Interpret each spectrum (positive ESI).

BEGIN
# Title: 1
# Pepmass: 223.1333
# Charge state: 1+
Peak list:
223.1327(454) <C13H19O3+ (precursor)>
205.1591(131)
205.1226(269) <C13H17O2+ (H2O lost)>
205.0861(209)
191.1065(868) <C12H15O2+ (CH4O lost)>
181.0860(133)
177.1276(185)
173.0963(153) <C12H13O+ (CH6O2 lost)>
163.1120(883) <C11H15O+ (C2H4O2 lost)>
163.0757(438) <C10H11O2+ (C3H8O lost)>
153.0549(283)
149.0964(999) <C10H13O+ (C3H6O2 lost)>
149.0601(159) <C9H9O2+ (C4H10O lost)>
147.1171(146) <C11H15+ (C2H4O3 lost)>
145.1015(698) <C11H13+ (C2H6O3 lost)>
135.1170(276)
135.0807(193)
131.0858(297) <C10H11+ (C3H8O3 lost)>
121.1014(305) <C9H13+>
121.0650(153) <C8H9O+>
119.0858(189) <C9H11+>
109.0650(140) <C7H9O+>
107.0857(318) <C8H11+>
105.0701(211) <C8H9+>
95.0856(153) <C7H11+>
93.0701(235) <C7H9+>
91.0544(145) <C7H7+>
81.0702(137) <C6H9+>
END
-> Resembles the [M+H]+ spectrum of Methyl jasmonate (CCC=CCC1C(=O)CCC1CC(=O)OC, m/z 225.1485); the precursor differs by -H2. That gives C13H18O3 ([M+H]+). The formula is firmer than the structure. RT 7.5 min.

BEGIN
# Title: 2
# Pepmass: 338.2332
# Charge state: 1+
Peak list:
338.2362(170) <C19H32NO4+ (precursor)>
321.1718(29)
306.1727(44)
303.1611(40)
292.2278(999) <C18H30NO2+ (CH2O2 lost)>
260.0931(60)
204.1141(74)
187.1485(43) <C14H19+>
159.1020(98) <C8H15O3+>
155.1069(102) <C9H15O2+>
147.1171(839) <C11H15+>
145.0862(77) <C7H13O3+>
144.1020(67) <C7H14NO2+>
131.0853(34)
131.0706(132) <C6H11O3+>
119.0858(71) <C9H11+>
118.0865(154) <C5H12NO2+>
117.0548(75) <C5H9O3+>
115.0757(70) <C6H11O2+>
107.0858(29)
105.0701(72) <C8H9+>
104.0497(38)
102.0916(47) <C5H12NO+>
101.0599(45) <C5H9O2+>
99.0443(56) <C5H7O2+>
91.0391(42) <C3H7O3+>
87.0808(48) <C5H11O+>
87.0443(159) <C4H7O2+>
END
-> C19H32NO4+; most likely C19H31NO4 as [M+H]+. No structure assigned. RT 7.5 min.

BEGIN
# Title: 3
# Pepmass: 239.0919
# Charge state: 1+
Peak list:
221.1539(29)
221.1181(16)
207.1020(31)
193.1590(15)
193.1224(27)
189.0912(23)
179.1069(43)
175.1485(14)
165.0913(25)
161.1328(25)
161.0963(55) <C11H13O+ (CH2O4 lost)>
149.0600(856) <C9H9O2+ (C3H6O3 lost)>
147.1171(14)
147.0807(16)
137.0963(19)
133.1013(54)
133.0863(14)
121.1013(15)
119.0857(50) <C9H11+>
117.0548(420) <C5H9O3+>
109.1014(20)
107.0857(16)
105.0699(20)
105.0337(999) <C7H5O+>
95.0857(16)
95.0493(59) <C6H7O+>
91.0543(14)
89.0599(32)
END
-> C12H15O5+; most likely C12H14O5 as [M+H]+. No structure assigned. Likely class: Benzene and substituted derivatives. RT 7.6 min.

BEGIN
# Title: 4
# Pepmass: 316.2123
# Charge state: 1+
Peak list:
298.2743(182)
298.1900(21)
284.1864(104) <C15H26NO4+ (CH4O lost)>
281.1785(26)
281.1421(21)
267.1239(30)
263.1675(20)
249.1489(27)
249.1128(35)
221.1180(45) <C13H17O3+ (C3H13NO2 lost)>
193.1221(20)
189.0913(29)
161.0967(25)
135.0807(21)
133.1013(20)
132.1021(140) <C6H14NO2+>
125.0962(58) <C8H13O+>
119.0858(26)
115.0756(587) <C6H11O2+>
107.0857(31)
104.0708(89) <C4H10NO2+>
100.0759(999) <C5H10NO+>
99.0441(32)
97.1013(55) <C7H13+>
95.0857(34)
93.0701(22)
83.0858(31)
81.0702(26)
END
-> Ion formula C16H30NO5+; adduct and structure open. RT 7.7 min.

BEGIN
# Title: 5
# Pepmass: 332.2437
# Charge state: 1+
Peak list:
332.2448(158) <C17H34NO5+ (precursor)>
314.2667(33)
314.2335(592) <C17H32NO4+ (H2O lost)>
304.1637(24)
300.2175(103) <C16H30NO4+ (CH4O lost)>
283.1545(24)
272.1340(22)
271.1909(153) <C15H27O4+ (C2H7NO lost)>
270.1931(27)
265.1445(33)
247.1332(22)
233.1176(26)
187.1119(21)
159.1171(20)
149.1326(42) <C11H17+>
136.1205(21)
135.1170(42) <C10H15+>
121.1012(24)
121.0649(33)
119.0858(21)
109.1015(22)
107.0856(25)
106.0864(999) <C4H12NO2+>
99.0441(46) <C5H7O2+>
95.0857(26)
93.0700(21)
88.0759(596) <C4H10NO+>
81.0701(28)
END
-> C17H34NO5+; most likely C17H33NO5 as [M+H]+. No structure assigned. RT 7.7 min.
Ranked candidates for C17H33NO5 [M+H]+: O=C(O)CCCCCCCCCCCC(=O)OCCNCCO (in silico) (16%); none of these (84%)

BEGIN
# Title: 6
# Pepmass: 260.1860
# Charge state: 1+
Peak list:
260.1862(40) <C13H26NO4+ (precursor)>
242.1761(21) <C13H24NO3+ (H2O lost)>
242.1195(19)
228.1024(25)
200.1661(12)
200.1066(27)
171.1382(354)
151.1121(19)
150.0636(13)
134.0814(999) <C5H12NO3+>
133.1013(18)
127.1119(33) <C8H15O+>
123.1171(10)
116.0708(490) <C5H10NO2+>
109.1014(38) <C8H13+>
107.0857(11)
88.0759(11) <C4H10NO+>
86.0966(14)
81.0702(11) <C6H9+>
END
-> Level 3: related to the [M+H]+ ion of Ser-C8:0, CCCCCCCC(=O)NC(CO)C(=O)O, with +C2H4 (+28.0313 Da). That gives C13H25NO4 ([M+H]+). The link is tentative. RT 7.8 min.

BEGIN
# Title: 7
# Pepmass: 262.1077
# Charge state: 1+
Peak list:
262.1078(766) <C14H16NO4+ (precursor)>
248.0921(107) <C13H14NO4+ (CH2 lost)>
220.0972(999) <C12H14NO3+ (C2H2O lost)>
202.1221(15)
202.0857(21)
188.0708(252) <C11H10NO2+ (C3H6O2 lost)>
174.0551(68) <C10H8NO2+ (C4H8O2 lost)>
146.0601(69) <C9H8NO+>
75.0444(680) <C3H7O2+>
END
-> Ion formula C14H16NO4+; adduct and structure open. RT 7.8 min.

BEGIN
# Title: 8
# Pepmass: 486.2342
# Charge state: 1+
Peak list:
305.1025(92)
279.1596(308) <C16H23O4+>
261.1493(31)
247.1333(573) <C15H19O3+>
229.1228(71) <C15H17O2+>
217.0868(22)
203.1069(34)
191.0551(36)
175.0757(151) <C11H11O2+>
173.0448(437) <C7H9O5+>
159.0291(75) <C6H7O5+>
155.0341(760) <C7H7O4+>
151.0757(999) <C9H11O2+>
145.0498(51) <C6H9O4+>
141.0912(65) <C8H13O2+>
141.0185(21)
131.0341(249) <C5H7O4+>
127.0392(44) <C6H7O3+>
123.0078(42)
117.0549(59) <C5H9O3+>
113.0235(246) <C5H5O3+>
109.0651(22)
99.0441(40)
95.0129(70) <C5H3O2+>
89.0599(39)
87.0444(36)
85.0286(253) <C4H5O2+>
81.0702(21)
END
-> C23H36NO10+; most likely C23H32O10 as [M+NH4]+. No structure assigned. RT 7.9 min.
Ranked candidates for C23H32O10 [M+NH4]+: COC(=O)CCC1(C)CCc2cc(OC3OC(C(=O)OC)C(O)C(O)C3O)c(C)c(C)c2O1 (in silico) (10%); none of these (90%)

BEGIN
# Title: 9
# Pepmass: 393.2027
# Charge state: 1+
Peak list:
361.1744(55)
319.2021(74) <C18H27N2O3+ (C2H2O3 lost)>
315.1597(20)
291.1714(26)
269.1280(20)
268.1185(324) <C13H18NO5+>
259.1815(56) <C16H23N2O+>
236.0923(999) <C12H14NO4+>
222.0766(408) <C11H12NO4+>
208.0971(71) <C11H14NO3+>
204.0658(77) <C11H10NO3+>
194.0815(423) <C10H12NO3+>
192.1021(59) <C11H14NO2+>
186.1492(631) <C10H20NO2+>
180.1021(21)
166.0865(109) <C9H12NO2+>
154.1231(25)
152.0708(26)
150.0270(24)
149.0237(29)
148.0759(65) <C9H10NO+>
126.0916(220) <C7H12NO+>
121.1014(19)
114.0633(25)
113.0599(71) <C6H9O2+>
95.0858(20)
85.1014(34)
83.0858(90) <C6H11+>
END
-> Ion formula C20H29N2O6+; adduct and structure open. RT 7.9 min.

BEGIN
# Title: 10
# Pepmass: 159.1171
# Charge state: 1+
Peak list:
159.1171(902) <C12H15+ (precursor)>
157.1015(19)
144.0936(60)
141.0185(15)
131.0858(562) <C10H11+ (C2H4 lost)>
131.0495(25)
130.0779(25)
129.0700(73) <C10H9+ (C2H6 lost)>
119.0859(16)
117.0701(999) <C9H9+ (C3H6 lost)>
116.0622(31)
115.0545(54) <C9H7+ (C3H8 lost)>
113.0600(18)
105.0702(64) <C8H9+ (C4H6 lost)>
103.0541(22)
103.0393(11)
99.0805(12)
99.0440(11)
95.0857(14)
91.0544(290) <C7H7+ (C5H8 lost)>
87.0442(14)
81.0701(41) <C6H9+ (C6H6 lost)>
79.0545(16)
END
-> Ion formula C12H15+; adduct and structure open. RT 7.9 min.

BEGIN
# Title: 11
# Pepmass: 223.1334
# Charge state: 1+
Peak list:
223.1324(260) <C13H19O3+ (precursor)>
205.1588(62)
205.1227(122) <C13H17O2+ (H2O lost)>
191.1069(999) <C12H15O2+ (CH4O lost)>
173.0964(135) <C12H13O+ (CH6O2 lost)>
163.1120(653) <C11H15O+ (C2H4O2 lost)>
163.0754(87) <C10H11O2+ (C3H8O lost)>
149.1326(64) <C11H17+ (C2H2O3 lost)>
149.0964(430) <C10H13O+ (C3H6O2 lost)>
149.0601(69) <C9H9O2+ (C4H10O lost)>
149.0237(65)
147.1171(144) <C11H15+ (C2H4O3 lost)>
145.1014(679) <C11H13+ (C2H6O3 lost)>
135.1169(125)
135.0806(236)
131.0858(277) <C10H11+ (C3H8O3 lost)>
121.1014(230) <C9H13+>
121.0650(87) <C8H9O+>
119.0857(103) <C9H11+>
117.0700(92) <C9H9+>
109.0650(73) <C7H9O+>
107.0857(229) <C8H11+>
107.0493(83) <C7H7O+>
105.0701(157) <C8H9+>
93.0700(164) <C7H9+>
91.0544(475) <C7H7+>
81.0702(68) <C6H9+>
79.0545(80) <C6H7+>
END
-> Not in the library, but it fragments like Methyl jasmonate (CCC=CCC1C(=O)CCC1CC(=O)OC) offset by -2.0157 = -H2. So [M+H]+ of C13H18O3. Reads as two fewer hydrogens (one more ring or double bond). The formula is firmer than the structure. RT 8.2 min.

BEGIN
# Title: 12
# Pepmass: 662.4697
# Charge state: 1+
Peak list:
662.4702(27) <C31H68NO13+ (precursor)>
283.1765(32)
239.1495(22)
221.1392(35)
191.1278(24)
177.1124(211) <C8H17O4+>
175.1338(35)
175.0967(20)
161.1181(38)
159.1382(370) <C9H19O2+>
147.1024(28)
145.1231(29)
133.0861(612)
131.1068(86) <C7H15O2+>
131.0711(44) <C6H11O3+>
129.0916(24)
117.0912(132) <C6H13O2+>
115.1118(206) <C7H15O+>
103.0755(325) <C5H11O2+>
101.0968(35)
101.0602(51) <C5H9O2+>
97.1017(21)
95.0857(21)
89.0599(999) <C4H9O2+>
87.0811(39)
87.0442(200) <C4H7O2+>
85.0656(34)
81.0703(21)
END
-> C31H68NO13+; most likely C31H64O13 as [M+NH4]+. No structure assigned. RT 8.2 min.

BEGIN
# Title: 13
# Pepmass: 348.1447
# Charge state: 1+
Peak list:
317.1023(13)
299.1477(21)
299.0921(109) <C17H15O5+ (CH7NO lost)>
271.0968(90) <C16H15O4+ (C2H7NO2 lost)>
267.1228(35)
253.0861(16)
249.1125(28)
239.0707(999) <C15H11O3+>
235.0965(29)
221.1175(11)
217.0868(12)
211.0757(369) <C14H11O2+>
207.1019(21)
189.0915(16)
133.1014(11)
95.0855(10)
END
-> Ion formula C18H22NO6+; adduct and structure open. RT 8.2 min.

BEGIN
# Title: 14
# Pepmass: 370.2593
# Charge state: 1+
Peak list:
370.2595(999) <C20H36NO5+ (precursor)>
335.1853(72)
311.1862(93) <C17H27O5+ (C3H9N lost)>
309.2796(83)
303.1600(93)
303.1234(231)
293.1393(194)
275.1285(336)
261.1485(66)
257.1544(75) <C17H21O2+>
247.1337(84)
225.1612(61)
211.1452(96)
153.1277(188) <C10H17O+>
135.1170(644) <C10H15+>
133.1016(65)
123.1170(100) <C9H15+>
121.1015(70) <C9H13+>
119.0855(64) <C9H11+>
109.1014(142) <C8H13+>
107.0857(268) <C8H11+>
99.0442(735) <C5H7O2+>
97.0651(91) <C6H9O+>
95.0857(129) <C7H11+>
93.0700(248) <C7H9+>
88.0759(187) <C4H10NO+>
81.0702(192) <C6H9+>
79.0546(159) <C6H7+>
END
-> Ion formula C20H36NO5+; adduct and structure open. RT 8.4 min.

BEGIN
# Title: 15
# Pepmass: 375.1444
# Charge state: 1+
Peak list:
375.1414(18) <C20H23O7+ (precursor)>
357.2024(15)
343.1183(30)
311.0919(125) <C18H15O5+ (C2H8O2 lost)>
301.1070(28)
297.1486(17)
293.0815(25)
283.0972(31)
269.0814(999) <C16H13O4+>
265.0865(43) <C17H13O3+>
251.0702(14)
241.0860(38)
227.0708(569) <C14H11O3+>
226.0625(16)
203.0620(38)
159.1171(14)
149.0964(14)
147.1170(16)
133.1014(16)
121.1014(13)
119.0854(16)
109.1014(15)
107.0858(19)
105.0699(15)
99.0442(50) <C5H7O2+>
95.0857(31)
93.0701(17)
81.0701(23)
END
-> Tentative composition C20H23O7+. RT 8.4 min.

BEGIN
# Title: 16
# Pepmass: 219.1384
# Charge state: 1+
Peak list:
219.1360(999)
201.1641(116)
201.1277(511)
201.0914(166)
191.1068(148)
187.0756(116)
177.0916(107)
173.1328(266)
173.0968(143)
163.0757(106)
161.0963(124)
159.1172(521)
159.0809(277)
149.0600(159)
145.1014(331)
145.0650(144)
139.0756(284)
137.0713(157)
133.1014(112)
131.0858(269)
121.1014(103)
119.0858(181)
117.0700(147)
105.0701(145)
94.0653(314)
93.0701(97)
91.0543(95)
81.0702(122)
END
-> Unknown. RT 8.4 min.

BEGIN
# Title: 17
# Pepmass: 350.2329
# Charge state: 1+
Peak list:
350.2327(177) <C20H32NO4+ (precursor)>
306.2435(35)
291.1597(46) <C17H23O4+ (C3H9N lost)>
274.2168(18)
127.0754(11)
113.0599(27)
99.0442(999) <C5H7O2+>
END
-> Ion formula C20H32NO4+; adduct and structure open. RT 8.4 min.

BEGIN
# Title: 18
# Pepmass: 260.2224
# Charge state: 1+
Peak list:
260.2225(311) <C14H30NO3+ (precursor)>
242.2119(15) <C14H28NO2+ (H2O lost)>
199.1695(618) <C12H23O2+ (C2H7NO lost)>
168.1749(11)
106.0864(207) <C4H12NO2+>
98.9843(19)
95.0856(26) <C7H11+>
88.0758(999) <C4H10NO+>
85.1014(18) <C6H13+>
81.0701(19) <C6H9+>
END
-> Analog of Lauryl diethanolamide (CCCCCCCCCCCC(=O)N(CCO)CCO); mass difference -28.0313, -C2H4. Likely C14H29NO3, observed as [M+H]+. Likely change: C2H4 fewer (chain two carbons shorter). The scaffold is a hypothesis. RT 8.5 min.

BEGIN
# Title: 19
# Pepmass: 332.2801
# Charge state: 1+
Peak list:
332.2799(291) <C18H38NO4+ (precursor)>
314.2696(306) <C18H36NO3+ (H2O lost)>
283.1542(21)
271.2271(47) <C16H31O3+ (C2H7NO lost)>
265.1440(46)
253.2166(111) <C16H29O2+ (C2H9NO2 lost)>
240.2691(19)
237.1490(27)
233.1178(31)
219.1385(21)
205.1226(37)
201.0548(334)
187.1120(29)
171.0443(25)
143.0493(23)
135.1170(26)
121.1014(31)
119.0857(19)
115.0542(22)
109.1014(23)
107.0855(18)
106.0864(470) <C4H12NO2+>
99.0442(47) <C5H7O2+>
95.0857(30)
93.0702(16)
91.0543(41) <C7H7+>
88.0759(999) <C4H10NO+>
81.0702(28)
END
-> C18H38NO4+; most likely C18H37NO4 as [M+H]+. No structure assigned. RT 8.6 min.
Ranked candidates for C18H37NO4 [M+H]+: O=C(CCCCCCCCCCCCCO)N(CCO)CCO (in silico) (7%); CCCCCCC(O)CCCCCCC(=O)N(CCO)CCO (in silico) (3%); none of these (90%)

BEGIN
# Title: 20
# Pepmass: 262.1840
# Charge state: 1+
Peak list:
262.1829(54) <C13H28NO2S+ (precursor)>
245.1574(671) <C13H25O2S+ (NH3 lost)>
201.1753(52)
185.1538(360) <C11H21O2+ (C2H7NS lost)>
185.0998(92) <C10H17OS+ (C3H11NO lost)>
157.1048(65) <C9H17S+>
153.1276(999) <C10H17O+>
143.0891(535) <C8H15S+>
135.1170(696) <C10H15+>
129.0911(18)
125.1326(26)
115.0755(17)
111.1169(66) <C8H15+>
111.0806(51) <C7H11O+>
109.1013(62) <C8H13+>
107.0856(156) <C8H11+>
97.0649(161) <C6H9O+>
95.0856(113) <C7H11+>
95.0494(19)
93.0700(108) <C7H9+>
89.0790(33)
88.0758(70) <C4H10NO+>
87.0442(18)
87.0264(54) <C4H7S+>
83.0857(64) <C6H11+>
83.0493(22)
81.0701(85) <C6H9+>
79.0545(32)
END
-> The ion is best explained as C13H28NO2S+. RT 8.6 min.

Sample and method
Source given for the study: environmental samples
Mass spectrometer: Q Exactive
Preparation in this study: Water and aerosol filter extracts cleaned up by PPL solid-phase extraction, analysed by non-targeted LC-MS/MS on a Q Exactive.
Material: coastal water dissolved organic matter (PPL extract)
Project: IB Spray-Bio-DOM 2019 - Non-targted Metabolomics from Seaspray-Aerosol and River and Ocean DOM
